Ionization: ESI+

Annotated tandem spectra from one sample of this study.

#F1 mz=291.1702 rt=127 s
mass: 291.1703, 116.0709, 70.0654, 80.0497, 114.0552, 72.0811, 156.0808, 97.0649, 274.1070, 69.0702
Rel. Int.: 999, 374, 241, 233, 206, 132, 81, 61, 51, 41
Likely formula C16H23N2O3 ([M]+, ion C16H23N2O3+). Class: Carboxylic acids and derivatives.
Possible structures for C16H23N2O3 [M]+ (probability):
  O=C(O)C1CCCN1C(=O)CCCCC[n+]1ccccc1 (in silico) 0.22
  something else 0.78
Assigned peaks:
  69.0702 = C5H9+
  70.0654 = C4H8N+
  72.0811 = C4H10N+
  80.0497 = C5H6N+
  97.0649 = C6H9O+
  114.0552 = C5H8NO2+
  116.0709 = C5H10NO2+
  156.0808 = C11H10N+
  291.1703 = precursor

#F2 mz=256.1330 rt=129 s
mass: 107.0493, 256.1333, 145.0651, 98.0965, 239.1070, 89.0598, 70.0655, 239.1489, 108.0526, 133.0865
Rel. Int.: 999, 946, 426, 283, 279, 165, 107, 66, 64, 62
The ion is C16H18NO2+.
Assigned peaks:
  70.0655 = C4H8N+
  98.0965 = C6H12N+
  107.0493 = C7H7O+
  145.0651 = C10H9O+
  239.1070 = C16H15O2+ (loss of NH3)
  256.1333 = precursor

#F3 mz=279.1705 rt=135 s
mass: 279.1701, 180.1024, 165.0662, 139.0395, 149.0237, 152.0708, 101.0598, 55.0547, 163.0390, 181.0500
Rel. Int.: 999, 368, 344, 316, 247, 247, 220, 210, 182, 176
The ion is C15H23N2O3+.
Assigned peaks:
  55.0547 = C4H7+
  101.0598 = C5H9O2+
  139.0395 = C7H7O3+
  149.0237 = C8H5O3+
  152.0708 = C8H10NO2+
  163.0390 = C9H7O3+
  165.0662 = C8H9N2O2+
  180.1024 = C10H14NO2+ (loss of C5H9NO)
  279.1701 = precursor

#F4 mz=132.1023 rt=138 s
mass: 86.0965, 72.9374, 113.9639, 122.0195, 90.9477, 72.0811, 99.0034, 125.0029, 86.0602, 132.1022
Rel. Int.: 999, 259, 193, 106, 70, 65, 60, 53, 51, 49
Likely formula C6H13NO2 ([M+H]+, ion C6H14NO2+). Class: Carboxylic acids and derivatives.
Possible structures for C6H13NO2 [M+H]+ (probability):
  Leucine, CC(C)CC(N)C(=O)O 0.14
  Isoleucine, CCC(C)C(N)C(=O)O 0.12
  Norleucine, CCCCC(N)C(=O)O 0.05
  something else 0.69
Assigned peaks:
  72.0811 = C4H10N+ (loss of C2H4O2)
  86.0602 = C4H8NO+ (loss of C2H6O)
  86.0965 = C5H12N+ (loss of CH2O2)
  132.1022 = precursor

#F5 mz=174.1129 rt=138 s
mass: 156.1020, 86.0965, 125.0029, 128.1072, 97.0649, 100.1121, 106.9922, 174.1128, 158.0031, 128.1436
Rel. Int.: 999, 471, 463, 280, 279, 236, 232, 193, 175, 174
Likely formula C8H15NO3 ([M+H]+, ion C8H16NO3+).
Possible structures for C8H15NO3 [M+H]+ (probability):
  N-acetyl-l-leucine, CC(=O)NC(CC(C)C)C(=O)O 0.08
  acetyl (2S,3S)-2-amino-3-methylpentanoate, CCC(C)C(N)C(=O)OC(C)=O 0.04
  N-Acetyl-allo-isoleucine, CCC(C)C(NC(C)=O)C(=O)O 0.04
  N-acetyl-d-norleucine, CCCCC(NC(C)=O)C(=O)O 0.03
  something else 0.81
Assigned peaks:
  86.0965 = C5H12N+ (loss of C3H4O3)
  97.0649 = C6H9O+ (loss of C2H7NO2)
  100.1121 = C6H14N+ (loss of C2H2O3)
  128.1072 = C7H14NO+ (loss of CH2O2)
  156.1020 = C8H14NO2+ (loss of H2O)
  174.1128 = precursor

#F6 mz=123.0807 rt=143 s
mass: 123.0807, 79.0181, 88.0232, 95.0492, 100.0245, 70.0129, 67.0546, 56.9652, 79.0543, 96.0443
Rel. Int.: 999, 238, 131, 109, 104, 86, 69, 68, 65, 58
Likely formula C8H10O ([M+H]+, ion C8H11O+).
Assigned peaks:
  67.0546 = C5H7+ (loss of C3H4O)
  79.0181 = C5H3O+ (loss of C3H8)
  79.0543 = C6H7+ (loss of C2H4O)
  95.0492 = C6H7O+ (loss of C2H4)
  123.0807 = precursor

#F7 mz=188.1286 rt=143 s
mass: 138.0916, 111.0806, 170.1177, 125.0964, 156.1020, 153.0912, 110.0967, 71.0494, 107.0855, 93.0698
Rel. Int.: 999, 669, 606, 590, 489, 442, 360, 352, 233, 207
The ion is C9H18NO3+.
Assigned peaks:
  71.0494 = C4H7O+
  93.0698 = C7H9+ (loss of C2H9NO3)
  107.0855 = C8H11+ (loss of CH7NO3)
  110.0967 = C7H12N+ (loss of C2H6O3)
  111.0806 = C7H11O+ (loss of C2H7NO2)
  125.0964 = C8H13O+ (loss of CH5NO2)
  138.0916 = C8H12NO+ (loss of CH6O2)
  153.0912 = C9H13O2+ (loss of H2O + NH3)
  156.1020 = C8H14NO2+ (loss of CH4O)
  170.1177 = C9H16NO2+ (loss of H2O)

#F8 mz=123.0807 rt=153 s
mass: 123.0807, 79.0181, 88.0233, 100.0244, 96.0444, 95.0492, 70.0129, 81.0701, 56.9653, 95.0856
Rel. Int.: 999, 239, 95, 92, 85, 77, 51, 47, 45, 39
Likely formula C8H10O ([M+H]+, ion C8H11O+).
Assigned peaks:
  79.0181 = C5H3O+ (loss of C3H8)
  81.0701 = C6H9+ (loss of C2H2O)
  95.0492 = C6H7O+ (loss of C2H4)
  95.0856 = C7H11+ (loss of CO)
  123.0807 = precursor

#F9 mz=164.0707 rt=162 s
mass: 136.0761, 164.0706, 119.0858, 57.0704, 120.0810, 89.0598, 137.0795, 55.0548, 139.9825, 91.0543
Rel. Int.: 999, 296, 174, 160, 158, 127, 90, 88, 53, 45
The ion is C9H10NO2+.
Possible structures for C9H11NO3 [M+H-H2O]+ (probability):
  Tyrosine, NC(Cc1ccc(O)cc1)C(=O)O 0.15
  something else 0.85
Assigned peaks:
  55.0548 = C4H7+
  91.0543 = C7H7+ (loss of C2H3NO2)
  120.0810 = C8H10N+ (loss of CO2)
  136.0761 = C8H10NO+ (loss of CO)
  164.0706 = precursor

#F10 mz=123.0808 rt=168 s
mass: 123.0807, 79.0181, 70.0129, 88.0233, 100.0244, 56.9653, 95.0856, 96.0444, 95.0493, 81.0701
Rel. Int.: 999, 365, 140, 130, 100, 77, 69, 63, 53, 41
Likely formula C8H10O ([M+H]+, ion C8H11O+).
Assigned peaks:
  79.0181 = C5H3O+ (loss of C3H8)
  81.0701 = C6H9+ (loss of C2H2O)
  95.0493 = C6H7O+ (loss of C2H4)
  95.0856 = C7H11+ (loss of CO)
  123.0807 = precursor

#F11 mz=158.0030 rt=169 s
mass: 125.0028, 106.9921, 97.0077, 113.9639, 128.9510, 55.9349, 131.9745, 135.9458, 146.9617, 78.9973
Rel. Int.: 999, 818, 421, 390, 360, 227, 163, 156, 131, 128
No confident match or formula.

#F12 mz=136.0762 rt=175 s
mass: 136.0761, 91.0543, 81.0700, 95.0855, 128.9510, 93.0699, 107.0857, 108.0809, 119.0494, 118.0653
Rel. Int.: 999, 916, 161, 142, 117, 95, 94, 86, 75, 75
The ion is C8H10NO+.
Assigned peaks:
  81.0700 = C6H9+ (loss of C2HNO)
  91.0543 = C7H7+ (loss of CH3NO)
  93.0699 = C7H9+ (loss of HNCO)
  108.0809 = C7H10N+ (loss of CO)
  118.0653 = C8H8N+ (loss of H2O)
  119.0494 = C8H7O+ (loss of NH3)
  136.0761 = precursor
